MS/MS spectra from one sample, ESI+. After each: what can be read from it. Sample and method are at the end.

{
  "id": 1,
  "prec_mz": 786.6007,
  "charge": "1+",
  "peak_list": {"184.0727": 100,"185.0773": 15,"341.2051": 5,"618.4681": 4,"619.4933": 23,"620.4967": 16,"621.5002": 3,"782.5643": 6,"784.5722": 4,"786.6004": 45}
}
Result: The ion is C44H85NO8P+. Likely class: Glycerophospholipids. Retention 6.0 min.
Peak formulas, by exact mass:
- m/z 184.0727 C5H15NO4P+
- m/z 786.6004 C44H85NO8P+ (precursor)

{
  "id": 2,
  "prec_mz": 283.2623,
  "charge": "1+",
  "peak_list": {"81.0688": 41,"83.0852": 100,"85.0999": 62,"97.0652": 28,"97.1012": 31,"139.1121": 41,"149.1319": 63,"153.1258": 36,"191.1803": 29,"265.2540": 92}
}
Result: The ion is C18H35O2+. Retention 5.5 min.
Peak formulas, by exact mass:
- m/z 81.0688 C6H9+
- m/z 83.0852 C6H11+
- m/z 85.0999 C6H13+
- m/z 97.0652 C6H9O+
- m/z 97.1012 C7H13+
- m/z 139.1121 C9H15O+
- m/z 149.1319 C11H17+
- m/z 153.1258 C10H17O+
- m/z 265.2540 C18H33O+ (loss of H2O)

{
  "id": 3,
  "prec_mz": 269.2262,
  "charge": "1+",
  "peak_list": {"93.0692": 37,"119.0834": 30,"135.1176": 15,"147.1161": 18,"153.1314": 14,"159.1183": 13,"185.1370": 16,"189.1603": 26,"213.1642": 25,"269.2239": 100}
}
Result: The ion is C20H29+. Retention 5.2 min.
Peak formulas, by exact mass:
- m/z 93.0692 C7H9+
- m/z 119.0834 C9H11+
- m/z 135.1176 C10H15+
- m/z 147.1161 C11H15+
- m/z 159.1183 C12H15+
- m/z 213.1642 C16H21+ (loss of C4H8)
- m/z 269.2239 C20H29+ (precursor)

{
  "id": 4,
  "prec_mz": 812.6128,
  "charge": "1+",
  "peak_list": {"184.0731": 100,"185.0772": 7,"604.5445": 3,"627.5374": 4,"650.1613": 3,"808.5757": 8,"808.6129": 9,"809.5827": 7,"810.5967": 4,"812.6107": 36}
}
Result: PC 38:3, C46H86NO8P, [M+H]+; phosphatidylcholine by its class-specific fragments. Sum composition; the individual chains are not resolved. Retention 5.3 min.

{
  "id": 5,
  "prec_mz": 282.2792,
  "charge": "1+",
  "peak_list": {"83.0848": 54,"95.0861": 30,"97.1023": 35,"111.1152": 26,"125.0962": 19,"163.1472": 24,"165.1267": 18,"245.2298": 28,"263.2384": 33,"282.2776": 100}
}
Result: The ion is C18H36NO+. Retention 5.2 min.
Peak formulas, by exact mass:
- m/z 83.0848 C6H11+
- m/z 95.0861 C7H11+
- m/z 97.1023 C7H13+
- m/z 111.1152 C8H15+
- m/z 125.0962 C8H13O+
- m/z 282.2776 C18H36NO+ (precursor)

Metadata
Organism or sample type: Homo sapiens
Mass spectrometer: maXis
Preparation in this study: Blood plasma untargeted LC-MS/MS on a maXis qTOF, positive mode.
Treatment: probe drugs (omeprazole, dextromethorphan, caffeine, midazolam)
Method: LC-MS/MS positive mode maXis
Time: 120 min after dosing
Clinical group: before antibiotics
Material: blood plasma
Dataset: INN - Drug Metabolism Blood
Tags: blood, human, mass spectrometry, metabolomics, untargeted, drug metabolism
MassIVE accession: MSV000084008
